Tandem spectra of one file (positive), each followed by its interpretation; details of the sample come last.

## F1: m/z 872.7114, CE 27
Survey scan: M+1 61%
strong (>30%): 184.072 [C5H15NO4P+]
medium (5-30%): 575.500 [C37H67O4+] 599.499
weak (<5%): 86.096
PC 42:1, C50H98NO8P, [M+H]+; phosphatidylcholine by its class-specific fragments. tR 16.5 min.

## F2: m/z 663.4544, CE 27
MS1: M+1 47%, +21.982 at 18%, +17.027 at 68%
strong (>30%): 495.262 [C30H40O4P+] 551.325 [C34H48O4P+]
medium (5-30%): 607.387 [C38H56O4P+ (loss of C4H8)] 439.200 [C26H32O4P+] 663.450 [C42H64O4P+ precursor]
C42H63O4P, seen as [M+H]+. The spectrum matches Tris(2,4-di-tert-butylphenyl)phosphate, CC(C)(C)c1ccc(OP(=O)(Oc2ccc(C(C)(C)C)cc2C(C)(C)C)Oc2ccc(C(C)(C)C)cc2C(C)(C)C)c(C(C)(C)C)c1 (MSI level 2). (Organic acids and derivatives / Organic phosphoric acids and derivatives). tR 16.5 min.

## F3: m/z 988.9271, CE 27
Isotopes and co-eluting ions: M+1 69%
strong (>30%): 689.640 [C45H85O4+] 603.530 [C39H71O4+] 691.655 [C45H87O4+]
medium (5-30%): 687.624 [C45H83O4+] 575.500 [C37H67O4+] 715.656 [C47H87O4+] 265.251 [C18H33O+] 95.085 [C7H11+] 109.101 [C8H13+] 97.101 [C7H13+] 81.069 [C6H9+] 631.561 [C41H75O4+]
weak (<5%): 123.116 [C9H15+] 135.116 [C10H15+] 121.100 [C9H13+] 83.085 [C6H11+] 111.116 659.593 263.235
[M+NH4]+ of TG 60:2, C63H118O6 (rule-based lipid annotation). Only the total of carbons and double bonds is known. tR 16.5 min.

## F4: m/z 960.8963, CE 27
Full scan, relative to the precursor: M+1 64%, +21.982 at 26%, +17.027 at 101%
strong (>30%): 663.624 [C43H83O4+] 575.500 [C37H67O4+] 687.624 [C45H83O4+] 661.608 [C43H81O4+] 603.530 [C39H71O4+]
medium (5-30%): 95.085 [C7H11+] 659.593 [C43H79O4+] 109.101 [C8H13+] 81.069 [C6H9+] 263.235 [C18H31O+] 123.116 [C9H15+] 97.101 [C7H13+] 83.085 [C6H11+] 135.116 [C10H15+] 121.100 [C9H13+] 265.251 [C18H33O+]
weak (<5%): 111.116 [C8H15+] 137.132 [C10H17+] 239.235 [C16H31O+] 631.562 [C41H75O4+] 689.640 245.225 85.101 687.556
Lipid: TG 58:2 (C61H114O6, [M+NH4]+). tR 16.5 min.

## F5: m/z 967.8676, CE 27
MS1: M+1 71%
strong (>30%): 967.859 [C61H116NaO6+ precursor]
medium (5-30%): 599.496 [C37H68NaO4+] 711.620 [C45H84NaO4+] 685.605 [C43H82NaO4+]
weak (<5%): 577.515 689.639 663.624 683.590 [C43H80NaO4+] 627.526 687.177 661.609 [C43H81O4+] 355.991 408.669 95.085 [C7H11+] 426.684 153.185 268.919 604.648 81.018 [CH5O4+]
Best ion formula, uncertain: C61H116NaO6+. tR 16.6 min.

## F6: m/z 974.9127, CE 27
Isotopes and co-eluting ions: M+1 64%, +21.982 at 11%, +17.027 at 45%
strong (>30%): 675.624 [C44H83O4+] 603.530 [C39H71O4+] 677.639 [C44H85O4+] 575.499 [C37H67O4+]
medium (5-30%): 701.639 [C46H85O4+] 673.610 [C44H81O4+] 362.924 226.950 95.085 [C7H11+] 430.912 109.100 [C8H13+] 265.250 [C18H33O+] 97.101 [C7H13+] 81.069 [C6H9+] 589.515 [C38H69O4+] 121.100 [C9H13+] 135.116 [C10H15+] 263.235 [C18H31O+] 687.625 [C45H83O4+] 123.116 [C9H15+] 83.085 [C6H11+]
weak (<5%): 617.543 158.963 703.651 406.952 561.485 407.007 676.621 689.639
Lipid: TG 59:2 (C62H116O6, [M+NH4]+). tR 16.6 min.

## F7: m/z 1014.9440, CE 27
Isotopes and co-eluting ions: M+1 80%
strong (>30%): 717.670 [C47H89O4+] 601.515 [C39H69O4+] 715.655 [C47H87O4+] 659.593 [C43H79O4+]
medium (5-30%): 95.085 [C7H11+] 109.100 [C8H13+] 629.548 [C41H73O4+] 687.622 [C45H83O4+] 81.069 [C6H9+] 123.116 [C9H15+] 263.235 [C18H31O+] 121.100 [C9H13+] 83.085 [C6H11+] 97.100 [C7H13+] 265.250 [C18H33O+] 149.131 [C11H17+] 741.668 [C49H89O4+] 453.429 627.917
weak (<5%): 657.577 [C43H77O4+] 321.312 [C22H41O+] 245.225 [C18H29+] 749.090 161.132 [C12H17+] 711.213 226.950 135.116 151.147 377.336 134.974 137.131 93.069 147.867
[M+NH4]+ of TG 62:3, C65H120O6 (rule-based lipid annotation). tR 16.6 min.

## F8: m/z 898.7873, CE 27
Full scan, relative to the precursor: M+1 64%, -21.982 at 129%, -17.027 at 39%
strong (>30%): 601.514 [C39H69O4+] 599.499 [C39H67O4+]
medium (5-30%): 184.072 [C9H12O4+•] 95.085 [C7H11+] 263.235 [C18H31O+] 81.069 [C6H9+] 109.100 [C8H13+] 121.101 [C9H13+]
weak (<5%): 123.116 [C9H15+] 265.250 [C18H33O+] 83.085 337.271 245.225 163.147 600.503 135.116
C57H104NO6+; most likely C57H100O6 as [M+NH4]+. No structure assigned. Likely class: Glycerolipids. tR 16.6 min.

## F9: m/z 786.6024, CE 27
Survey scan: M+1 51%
strong (>30%): 184.072 [C5H15NO4P+]
weak (<5%): 86.096
Composition C44H85NO8P+; not identified further. Likely class: Glycerophospholipids. tR 16.6 min.

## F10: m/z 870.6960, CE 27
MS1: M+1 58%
strong (>30%): 184.072 [C5H15NO4P+]
weak (<5%): 86.096
Fragments are those of a phosphatidylcholine. Mass fits PC 42:2, C50H96NO8P, as [M+H]+. tR 16.6 min.

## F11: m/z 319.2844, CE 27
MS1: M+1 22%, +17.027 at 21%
strong (>30%): 103.075 [C5H11O2+] 85.101 [C6H13+]
medium (5-30%): 83.085 [C6H11+] 219.173 173.871 161.095 85.064 [C5H9O+] 177.896 151.095 [C6H15O4+] 86.011 97.100 [C7H13+] 132.044 203.105
C18H39O4+; most likely C18H38O4 as [M+H]+. No structure assigned. Likely class: Organooxygen compounds. tR 16.6 min.
Ranked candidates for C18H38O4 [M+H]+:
- 1-[2-[2-(2-methoxyethoxy)ethoxy]ethoxy]undecane, CCCCCCCCCCCOCCOCCOCCOC 0.11
- not listed 0.89

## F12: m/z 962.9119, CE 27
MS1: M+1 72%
strong (>30%): 577.515 [C37H69O4+] 663.624 [C43H83O4+] 689.639 [C45H85O4+]
medium (5-30%): 605.546 [C39H73O4+] 661.608 [C43H81O4+] 95.085 [C7H11+] 265.251 [C18H33O+] 109.101 [C8H13+] 97.101 [C7H13+] 81.069 [C6H9+] 83.085 [C6H11+] 123.116 [C9H15+] 239.235 [C16H31O+]
weak (<5%): 111.116 [C8H15+] 633.578 [C41H77O4+] 85.101 135.116
Lipid: TG 58:1 (C61H116O6, [M+NH4]+). tR 16.6 min.

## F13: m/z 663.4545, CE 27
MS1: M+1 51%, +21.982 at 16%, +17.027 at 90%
strong (>30%): 495.262 [C30H40O4P+] 551.325 [C34H48O4P+]
medium (5-30%): 607.387 [C38H56O4P+ (loss of C4H8)] 439.200 [C26H32O4P+] 663.450 [C42H64O4P+ precursor]
Putatively Tris(2,4-di-tert-butylphenyl)phosphate (C42H63O4P, [M+H]+): CC(C)(C)c1ccc(OP(=O)(Oc2ccc(C(C)(C)C)cc2C(C)(C)C)Oc2ccc(C(C)(C)C)cc2C(C)(C)C)c(C(C)(C)C)c1. Compound class: Organic phosphoric acids and derivatives. tR 16.6 min.

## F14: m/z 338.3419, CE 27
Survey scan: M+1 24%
strong (>30%): 338.340 [C22H44NO+ precursor] 97.101 [C7H13+] 321.313 [C22H41O+ (loss of NH3)] 83.085 [C6H11+] 135.116 [C10H15+] 95.085 [C7H11+] 303.302 [C22H39+ (loss of H2O + NH3)] 109.101 [C8H13+] 149.059 149.131 [C11H17+] 111.116 [C8H15+] 81.069 [C6H9+] 121.100 [C9H13+]
medium (5-30%): 114.091 [C6H12NO+] 123.116 [C9H15+] 111.080 [C7H11O+] 167.069 163.147 [C12H19+] 100.075 [C5H10NO+] 107.048 97.064 [C6H9O+] 128.106 [C7H14NO+] 137.132 [C10H17+] 177.162 [C13H21+] 125.132 [C9H17+] 142.121 [C8H16NO+] 125.095 [C8H13O+] 93.069 [C7H9+] 107.085 [C8H11+] 85.101 [C6H13+] 139.111 [C9H15O+] 170.153 [C10H20NO+] 153.126 [C10H17O+] 184.168 [C11H22NO+] 156.138 [C9H18NO+] 181.157 [C12H21O+]
Composition C22H44NO+; not identified further. Likely class: Fatty Acyls. tR 16.6 min.

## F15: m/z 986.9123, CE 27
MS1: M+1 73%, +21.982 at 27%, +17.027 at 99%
strong (>30%): 689.640 [C45H85O4+] 601.515 [C39H69O4+] 687.624 [C45H83O4+]
medium (5-30%): 95.085 [C7H11+] 265.251 [C18H33O+] 81.069 [C6H9+] 109.100 [C8H13+] 263.235 [C18H31O+] 121.100 [C9H13+] 83.085 [C6H11+] 135.116 [C10H15+] 97.101 [C7H13+] 689.572
weak (<5%): 425.394 123.116 [C9H15+] 247.240 149.131 408.176 245.224 778.791 408.207 583.468 155.834 371.982 462.549 247.843
triacylglycerol; TG 60:3; C63H116O6; [M+NH4]+. Only the total of carbons and double bonds is known. tR 16.6 min.

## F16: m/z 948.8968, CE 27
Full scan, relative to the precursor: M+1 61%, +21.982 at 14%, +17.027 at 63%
strong (>30%): 649.608 [C42H81O4+] 577.515 [C37H69O4+] 675.624 [C44H83O4+]
medium (5-30%): 95.085 [C7H11+] 97.101 [C7H13+] 563.502 [C36H67O4+] 265.251 [C18H33O+] 81.069 [C6H9+] 109.101 [C8H13+] 677.642 [C44H85O4+] 591.532 [C38H71O4+] 123.116 [C9H15+] 647.593 [C42H79O4+] 605.546 [C39H73O4+] 689.644 239.235 [C16H31O+] 135.116 [C10H15+] 83.085 [C6H11+]
weak (<5%): 137.131 [C10H17+] 226.950 102.914 85.101 [C6H13+] 572.957 549.487 [C35H65O4+] 817.424 524.475 355.409 133.010 623.231 184.093 165.013 313.934 553.895 153.945
Level 3: TG 57:1 | C60H114O6 | [M+NH4]+. tR 16.6 min.

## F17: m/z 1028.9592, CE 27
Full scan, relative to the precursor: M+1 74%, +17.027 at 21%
strong (>30%): 731.686 [C48H91O4+] 601.516 [C39H69O4+] 729.674 [C48H89O4+] 148.841
medium (5-30%): 148.850 575.497 148.830 148.861 109.100 [C8H13+] 226.950 81.069 [C6H9+] 148.821 95.085 [C7H11+] 603.532 [C39H71O4+] 542.700 920.911 [C63H118NO2+] 175.147 [C13H19+] 943.726 693.257 97.100 [C7H13+] 612.887 582.612 91.072 395.788 160.059 [C6H10NO4+] 109.900 118.115 78.077 92.019
Best ion formula, uncertain: C66H126NO6+. tR 16.6 min.

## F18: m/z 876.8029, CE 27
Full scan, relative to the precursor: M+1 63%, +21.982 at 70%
strong (>30%): 577.515 [C37H69O4+] 603.530 [C39H71O4+]
medium (5-30%): 579.527 575.499 [C37H67O4+] 265.251 [C18H33O+] 95.085 [C7H11+] 578.519 109.100 [C8H13+] 576.502
weak (<5%): 602.517 81.070 [C6H9+] 239.235 97.100 135.116 83.085
Level 3: TG 52:2 | C55H102O6 | [M+NH4]+. tR 16.6 min.

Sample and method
Organism: Helicoverpa armigera
Instrument: Thermo Fusion Tribrid Orbitrap
Medium: artificial diet
Material: whole larvae
Method: positive mode
Treatment: artificial diet (control)
Time: early response (0.5-6 h)
This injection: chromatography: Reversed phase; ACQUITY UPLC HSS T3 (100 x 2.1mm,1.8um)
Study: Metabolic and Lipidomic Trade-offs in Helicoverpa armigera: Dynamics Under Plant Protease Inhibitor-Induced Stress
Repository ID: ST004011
